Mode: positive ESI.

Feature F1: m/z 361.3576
361.358 719 C24H45N2+ (precursor)
344.333 38
290.284 85 C20H36N+ (loss of C4H9N)
157.170 149 C9H21N2+
149.133 34
140.143 220 C9H18N+
138.128 46 C9H16N+
137.133 101 C10H17+
133.086 67
123.117 34
121.101 92 C9H13+
109.101 76 C8H13+
107.086 40 C8H11+
95.086 198 C7H11+
93.070 52 C7H9+
89.060 186
86.096 71 C5H12N+
84.081 65 C5H10N+
81.070 797 C6H9+
79.054 43 C6H7+
73.029 51
72.081 999 C4H10N+
70.065 74 C4H8N+
69.070 230 C5H9+
69.034 71
67.055 45 C5H7+
-> Ion C24H45N2+, likely [M+H]+ of C24H44N2; structure open. It comes off at 196 s.

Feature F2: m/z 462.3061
447.350 117
445.281 565 C23H41O8+ (loss of NH3)
427.269 999 C23H39O7+ (loss of H2O + NH3)
273.168 464
255.159 514 C14H23O4+
225.149 257 C13H21O3+
223.133 448 C13H19O3+
173.118 197 C9H17O3+
157.123 183 C9H17O2+
155.107 109 C9H15O2+
153.091 124 C9H13O2+
139.112 340 C9H15O+
133.086 153
133.065 298 C9H9O+
125.097 173 C8H13O+
123.081 101 C8H11O+
121.101 216 C9H13+
119.085 250 C9H11+
109.101 386 C8H13+
109.065 140 C7H9O+
107.086 162 C8H11+
104.107 113 C5H14NO+
101.060 136 C5H9O2+
99.044 133 C5H7O2+
97.101 122 C7H13+
97.065 117 C6H9O+
95.086 190 C7H11+
93.070 196 C7H9+
89.060 376 C4H9O2+
85.065 115 C5H9O+
83.086 127 C6H11+
83.049 469 C5H7O+
81.070 239 C6H9+
71.050 117 C4H7O+
69.070 183 C5H9+
67.055 140 C5H7+
-> Tentative composition C23H44NO8+. It comes off at 228 s.

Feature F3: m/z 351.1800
351.178 116 C19H27O6+ (precursor)
235.133 60 C14H19O3+ (loss of C5H8O3)
217.123 96 C14H17O2+ (loss of C5H10O4)
185.096 61 C13H13O+ (loss of C6H14O5)
182.126 43
181.122 999 C11H17O2+ (loss of C8H10O4)
179.071 44 C10H11O3+ (loss of C9H16O3)
169.050 32
163.112 397 C11H15O+ (loss of C8H12O5)
157.101 48 C12H13+ (loss of C7H14O6)
133.086 63
125.060 233 C7H9O2+
123.081 36
121.101 71 C9H13+
119.085 34
113.060 30
109.065 41 C7H9O+
107.086 30
95.049 46 C6H7O+
89.060 146 C4H9O2+
87.044 93 C4H7O2+
83.049 40 C5H7O+
81.070 48 C6H9+
57.070 53 C4H9+
-> Tentative composition C19H27O6+. It comes off at 174 s.
Possible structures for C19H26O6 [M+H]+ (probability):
- 0.24 CC(=CC=C(O)C(=O)O)C(=O)CCC1C(=O)CCC2(C)C(O)CCC12
- 0.76 none of these

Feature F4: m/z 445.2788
445.279 593 C23H41O8+ (precursor)
427.269 920 C23H39O7+ (loss of H2O)
275.200 135
273.168 541
255.158 808 C14H23O4+ (loss of C9H18O4)
237.150 135
236.150 387
225.149 371 C13H21O3+
223.133 487 C13H19O3+
189.112 183 C9H17O4+
173.118 191 C9H17O3+
159.117 125 C12H15+
157.122 209 C9H17O2+
139.112 539 C9H15O+
137.096 165 C9H13O+
133.086 272
125.096 307 C8H13O+
121.101 293 C9H13+
109.101 500 C8H13+
109.065 165 C7H9O+
107.086 131 C8H11+
101.060 245 C5H9O2+
99.044 177 C5H7O2+
97.101 316 C7H13+
95.085 207 C7H11+
93.070 220 C7H9+
89.060 504 C4H9O2+
85.065 146 C5H9O+
83.086 149 C6H11+
83.049 999 C5H7O+
81.070 337 C6H9+
73.029 134 C3H5O2+
71.049 171 C4H7O+
69.070 186 C5H9+
67.055 301 C5H7+
55.055 144 C4H7+
-> Tentative composition C23H41O8+. Possibly an in-source product of F2. It comes off at 228 s.

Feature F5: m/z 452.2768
447.346 31
394.215 55
393.208 132
312.262 88
311.257 999 C19H35O3+ (loss of C2H8NO4P)
280.262 159
155.011 75 C3H8O5P+
141.000 64
135.117 75 C10H15+
123.117 60 C9H15+
121.101 103 C9H13+
119.085 50 C9H11+
109.101 91 C8H13+
107.085 48 C8H11+
97.102 35
95.085 129 C7H11+
95.049 71 C6H7O+
93.070 54 C7H9+
83.086 89 C6H11+
81.070 82 C6H9+
69.070 76 C5H9+
67.055 34
62.060 234 C2H8NO+
-> [M+H]+ of LPE 16:1, C21H42NO7P (rule-based lipid annotation). It comes off at 239 s.

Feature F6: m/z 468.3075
468.308 135 C22H47NO7P+ (precursor)
450.298 65 C22H45NO6P+ (loss of H2O)
285.242 30
184.073 999 C5H15NO4P+
125.000 62 C2H6O4P+
104.107 907 C5H14NO+
86.096 185 C5H12N+
60.081 54 C3H10N+
-> lysophosphatidylcholine; LPC 14:0; C22H46NO7P; [M+H]+. It comes off at 233 s.

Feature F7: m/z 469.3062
469.306 999 C28H41N2O4+ (precursor)
452.302 17
451.295 59 C28H39N2O3+ (loss of H2O)
441.309 9
304.209 12
303.206 118 C18H27N2O2+ (loss of C10H14O2)
285.196 32 C18H25N2O+ (loss of C10H16O3)
184.074 23 C9H12O4+•
178.122 12 C11H16NO+
152.107 87 C9H14NO+
150.091 11 C9H12NO+
149.096 12 C10H13O+
138.091 12 C8H12NO+
136.112 11 C9H14N+
135.081 5 C9H11O+
134.096 33 C9H12N+
133.086 14
131.085 12 C10H11+
123.081 6 C8H11O+
122.096 14 C8H12N+
121.101 19 C9H13+
119.086 10 C9H11+
109.101 13 C8H13+
109.065 12 C7H9O+
107.086 15 C8H11+
107.050 10 C7H7O+
105.070 5 C8H9+
104.107 10 C5H14NO+
95.086 10 C7H11+
95.049 15 C6H7O+
93.070 38 C7H9+
91.054 11 C7H7+
89.060 31
81.070 13 C6H9+
79.055 14 C6H7+
67.055 13 C5H7+
-> The ion is C28H41N2O4+. It comes off at 172 s.

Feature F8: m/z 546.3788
546.379 999 C32H52NO6+ (precursor)
528.370 6 C32H50NO5+ (loss of H2O)
236.149 118 C10H22NO5+
159.117 6 C12H15+
157.101 7 C12H13+
145.101 21 C11H13+
144.102 87 C7H14NO2+
143.086 8 C11H11+
133.086 62
131.086 26 C10H11+
129.070 7 C10H9+
121.101 9 C9H13+
119.086 34 C9H11+
117.070 21 C9H9+
109.101 19 C8H13+
107.086 25 C8H11+
105.070 36 C8H9+
100.112 122 C6H14N+
97.065 6 C6H9O+
95.086 31 C7H11+
95.049 7 C6H7O+
93.070 46 C7H9+
91.054 64 C7H7+
89.060 114
87.044 25 C4H7O2+
85.028 16 C4H5O2+
83.086 6 C6H11+
81.070 42 C6H9+
79.054 51 C6H7+
69.070 9 C5H9+
67.055 62 C5H7+
60.081 53
59.073 8
58.066 140 C3H8N+
55.055 16 C4H7+
55.018 14 C3H3O+
-> LDGTS 22:6, C32H51NO6, [M+H]+; lyso-DGTS or lyso-DGTA betaine lipid by its class-specific fragments. It comes off at 259 s.

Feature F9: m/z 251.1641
251.164 625 C15H23O3+ (precursor)
233.154 744 C15H21O2+ (loss of H2O)
215.143 152 C15H19O+ (loss of 2 H2O)
193.122 97
191.143 203 C13H19O+ (loss of C2H4O2)
187.148 164 C14H19+ (loss of CH2O2 + H2O)
179.143 249 C12H19O+ (loss of C3H4O2)
175.112 237 C12H15O+ (loss of C3H8O2)
173.133 144 C13H17+ (loss of C2H6O3)
163.112 608 C11H15O+ (loss of C4H8O2)
149.096 226 C10H13O+ (loss of C5H10O2)
147.117 263 C11H15+ (loss of C4H8O3)
147.080 999 C10H11O+ (loss of C5H12O2)
145.101 291 C11H13+ (loss of C4H10O3)
137.096 687 C9H13O+ (loss of C6H10O2)
135.117 99 C10H15+ (loss of C5H8O3)
133.101 156
131.086 96 C10H11+ (loss of C5H12O3)
125.060 124 C7H9O2+ (loss of C8H14O)
123.081 111 C8H11O+ (loss of C7H12O2)
121.101 435 C9H13+ (loss of C6H10O3)
119.086 268 C9H11+ (loss of C6H12O3)
113.060 145
111.080 168 C7H11O+ (loss of C8H12O2)
109.101 150 C8H13+ (loss of C7H10O3)
107.086 264 C8H11+ (loss of C7H12O3)
107.049 95
97.065 164 C6H9O+ (loss of C9H14O2)
95.086 133 C7H11+ (loss of C8H12O3)
95.049 149 C6H7O+ (loss of C9H16O2)
93.070 115 C7H9+ (loss of C8H14O3)
85.065 97 C5H9O+ (loss of C10H14O2)
83.086 250 C6H11+ (loss of C9H12O3)
83.049 97 C5H7O+ (loss of C10H16O2)
71.049 292 C4H7O+ (loss of C11H16O2)
55.055 100 C4H7+ (loss of C11H16O3)
-> Level 3: related to the [M+H]+ ion of Rupestonic acid, C=C(C(=O)O)C1CCC(C)C2CC(=O)C(C)=C2C1, with +H2 (+2.0157 Da). So [M+H]+ of C15H22O3. The link is tentative. It comes off at 167 s.

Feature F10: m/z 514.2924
514.292 65 C26H45NO7P+ (precursor)
496.281 34
184.073 999 C5H15NO4P+
125.000 82 C2H6O4P+
109.101 36
104.107 979 C5H14NO+
86.097 217 C5H12N+
60.081 63 C3H10N+
-> Level 3: LPC 18:5 | C26H44NO7P | [M+H]+. It comes off at 223 s.

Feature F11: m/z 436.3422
149.023 999 C8H5O3+
93.998 107
71.086 215 C5H11+
54.038 100
-> The ion is C26H46NO4+. Class: Benzene and substituted derivatives. It comes off at 560 s.
Possible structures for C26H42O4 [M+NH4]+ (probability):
- 0.14 Dinonyl phthalate, CCCCCCCCCOC(=O)c1ccccc1C(=O)OCCCCCCCCC
- 0.06 2-(6-ethylhexadecan-7-yloxycarbonyl)benzoic acid, CCCCCCCCCC(OC(=O)c1ccccc1C(=O)O)C(CC)CCCCC
- 0.06 Octyl decyl phthalate, CCCCCCCCCCOC(=O)c1ccccc1C(=O)OCCCCCCCC
- 0.05 2-(5-ethylhexadecan-6-yloxycarbonyl)benzoic acid, CCCCCCCCCCC(OC(=O)c1ccccc1C(=O)O)C(CC)CCCC
- 0.05 2-octadecoxycarbonylbenzoic acid, CCCCCCCCCCCCCCCCCCOC(=O)c1ccccc1C(=O)O
- 0.64 none of these

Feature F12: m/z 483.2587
465.305 203
464.301 334
321.206 570 C19H29O4+ (loss of C6H10O5)
229.159 896 C16H21O+
211.148 590 C16H19+
201.164 328 C15H21+
187.148 501 C14H19+
187.112 150 C13H15O+
185.132 240 C14H17+
183.117 177 C14H15+
173.096 108 C12H13O+
169.101 389 C13H13+
159.117 141 C12H15+
157.101 136 C12H13+
155.086 186 C12H11+
147.117 118 C11H15+
147.080 120 C10H11O+
145.101 999 C11H13+
143.086 257 C11H11+
141.070 126 C11H9+
133.101 230
131.086 694 C10H11+
129.070 132 C10H9+
119.086 253 C9H11+
117.070 285 C9H9+
105.070 263 C8H9+
97.028 136 C5H5O2+
95.086 158 C7H11+
93.070 161 C7H9+
91.054 195 C7H7+
91.039 181 C3H7O3+
85.029 238 C4H5O2+
81.070 229 C6H9+
79.054 133 C6H7+
67.055 113 C5H7+
61.029 152 C2H5O2+
-> The ion is C25H39O9+. It comes off at 181 s.

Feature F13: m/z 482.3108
482.316 122 C26H44NO7+ (precursor)
465.305 78
464.301 999 C26H42NO6+ (loss of H2O)
321.206 77 C19H29O4+ (loss of C7H15NO3)
236.149 117 C10H22NO5+
229.159 128 C16H21O+
211.148 100 C16H19+
201.164 50 C15H21+
187.148 87 C14H19+
185.133 32
184.074 58
183.117 31
169.101 56 C13H13+
160.097 41 C7H14NO3+
147.080 37
145.101 135 C11H13+
144.102 73 C7H14NO2+
143.085 47 C11H11+
133.101 58
131.086 113 C10H11+
129.070 34
119.086 58 C9H11+
117.070 66 C9H9+
105.070 65 C8H9+
104.107 37
100.112 88 C6H14N+
95.086 47 C7H11+
93.070 57 C7H9+
91.054 49 C7H7+
85.029 55 C4H5O2+
81.070 60 C6H9+
79.054 55 C6H7+
67.055 44 C5H7+
60.081 36
59.073 65
58.066 122 C3H8N+
-> The ion is C26H44NO7+. It comes off at 183 s.

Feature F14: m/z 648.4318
447.349 68
291.232 199 C19H31O2+
247.205 125 C17H27O+
235.120 46
175.097 86 C8H15O4+
165.092 57 C10H13O2+
149.097 54 C10H13O+
147.081 44 C10H11O+
147.066 109 C6H11O4+
133.086 139
131.070 146 C6H11O3+
121.065 151 C8H9O+
103.075 43
103.039 999 C4H7O3+
101.071 40
89.060 217 C4H9O2+
87.044 500 C4H7O2+
85.101 174 C6H13+
71.086 270 C5H11+
59.050 48
57.070 108 C4H9+
-> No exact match. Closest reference: Nonoxynol-9, CCCCCCCCCc1ccc(OCCOCCOCCOCCOCCOCCOCCOCCOCCO)cc1 ([M+NH4]+ 634.4525), shifted by +13.9793 (+O -H2). Likely C33H58O11, observed as [M+NH4]+. Suggests CH2 oxidized to a carbonyl. The scaffold is a hypothesis. It comes off at 284 s.

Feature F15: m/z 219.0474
219.048 577 C12H11O2S+ (precursor)
141.001 873 C6H5O2S+ (piece *S(=O)(=O)c1ccccc1)
105.045 150
95.049 999 C6H7O+ (loss of C6H4OS)
77.039 104 C6H5+ phenyl
53.039 82 C4H5+ (loss of C8H6O2S)
-> [M+H]+, C12H10O2S, O=S(=O)(c1ccccc1)c1ccccc1, Diphenylsulfone [level 2]. Compound class: Benzenoids / Benzene and substituted derivatives. It comes off at 203 s.

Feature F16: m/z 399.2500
399.255 51 C23H36NaO4+ (precursor)
381.242 189
341.131 54
229.122 128 C15H17O2+ (loss of C8H19NaO2)
211.112 76 C15H15O+ (loss of C8H21NaO3)
201.127 152 C14H17O+ (loss of C9H19NaO3)
183.116 55 C14H15+
179.107 34
173.132 51 C13H17+
173.096 194 C12H13O+
161.096 32
159.080 94 C11H11O+
157.101 36
147.081 120 C10H11O+
145.102 58 C11H13+
137.096 49 C9H13O+
135.080 44 C9H11O+
133.101 52
133.086 143
131.085 61 C10H11+
127.112 32
123.080 33
121.065 37
119.085 135 C9H11+
110.105 44
109.101 999 C8H13+
107.085 53 C8H11+
105.070 46 C8H9+
95.086 33
95.049 104 C6H7O+
93.070 32
89.060 265
81.070 52 C6H9+
79.054 48 C6H7+
73.029 280 C3H5O2+
67.055 78 C5H7+
-> The ion is C23H36NaO4+. This ion alone may not settle the call. It comes off at 242 s.

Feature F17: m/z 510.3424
510.346 94 C28H48NO7+ (precursor)
493.335 125
492.332 999 C28H46NO6+ (loss of H2O)
347.223 59
256.178 51
255.174 110 C18H23O+
236.149 166 C10H22NO5+
227.179 83 C17H23+
214.167 54
213.164 164 C16H21+
184.073 166 C9H12O4+•
173.133 97 C13H17+
171.117 106 C13H15+
159.117 85 C12H15+
157.101 91 C12H13+
145.101 86 C11H13+
144.102 88 C7H14NO2+
143.086 67 C11H11+
133.101 57
131.086 116 C10H11+
129.070 84 C10H9+
119.086 66 C9H11+
117.070 108 C9H9+
105.070 71 C8H9+
104.107 132 C5H14NO+
100.112 93 C6H14N+
95.086 79 C7H11+
93.070 77 C7H9+
91.054 98 C7H7+
91.039 49 C3H7O3+
85.029 65 C4H5O2+
81.070 61 C6H9+
79.054 66 C6H7+
67.055 74 C5H7+
60.081 62 C3H10N+
58.066 125 C3H8N+
-> Ion C28H48NO7+, likely [M+H]+ of C28H47NO7; structure open. It comes off at 192 s.

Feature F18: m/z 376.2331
359.209 206
209.118 139
195.122 108 C8H19O5+ (loss of C10H15NO2)
177.112 89 C8H17O4+ (loss of C10H17NO3)
165.091 577 C10H13O2+
165.055 355 C9H9O3+
161.096 82 C11H13O+
149.096 75 C10H13O+
147.081 120 C10H11O+
137.096 116 C9H13O+
137.060 87 C8H9O2+
135.081 133 C9H11O+
133.086 577
131.086 53 C10H11+
123.081 113 C8H11O+
121.101 104 C9H13+
121.065 999 C8H9O+
119.086 107 C9H11+
113.060 84 C6H9O2+
109.101 230 C8H13+
109.065 177 C7H9O+
107.086 136 C8H11+
107.049 183 C7H7O+
105.070 142 C8H9+
97.065 106 C6H9O+
95.085 127 C7H11+
95.049 166 C6H7O+
93.070 277 C7H9+
91.054 108 C7H7+
89.060 843 C4H9O2+
87.044 119 C4H7O2+
81.070 167 C6H9+
81.034 86 C5H5O+
79.054 172 C6H7+
69.070 98 C5H9+
67.055 88 C5H7+
-> Ion C18H34NO7+, likely [M+NH4]+ of C18H30O7; structure open. It comes off at 168 s.

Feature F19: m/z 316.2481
298.237 190 C17H32NO3+ (loss of H2O)
223.206 43 C15H27O+ (loss of C2H7NO3)
205.195 54 C15H25+ (loss of C2H9NO4)
149.133 98 C11H17+ (loss of C6H17NO4)
135.117 91 C10H15+ (loss of C7H19NO4)
123.117 59 C9H15+ (loss of C8H19NO4)
121.101 83 C9H13+ (loss of C8H21NO4)
111.117 39 C8H15+
109.101 94 C8H13+
107.085 55 C8H11+
97.101 83 C7H13+
97.065 31 C6H9O+
95.085 83 C7H11+
93.070 38 C7H9+
83.086 119 C6H11+
81.070 72 C6H9+
76.040 999 C2H6NO2+
69.070 126 C5H9+
67.055 46 C5H7+
57.070 61 C4H9+
55.055 42 C4H7+
-> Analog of 3-hydroxytetradecanoyl glycine (CCCCCCCCCCCC(O)CC(=O)NCC(=O)O); mass difference +14.0157, +CH2. Ion C17H34NO4+, neutral C17H33NO4. Suggests one more CH2 (methylated form or homolog). It comes off at 251 s.

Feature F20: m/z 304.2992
304.299 999 C21H38N+ (precursor)
213.240 17
212.237 262 C14H30N+ (loss of C7H8)
91.054 510 C7H7+
58.066 173 C3H8N+
-> The ion is C21H38N+. Class: Benzene and substituted derivatives. It comes off at 256 s.

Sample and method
Source given for the study: environmental samples
MS platform: Q Exactive
Preparation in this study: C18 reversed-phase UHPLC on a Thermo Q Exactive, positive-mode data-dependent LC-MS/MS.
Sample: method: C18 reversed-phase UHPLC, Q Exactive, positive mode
Data set: EMP 500 Metabolomics
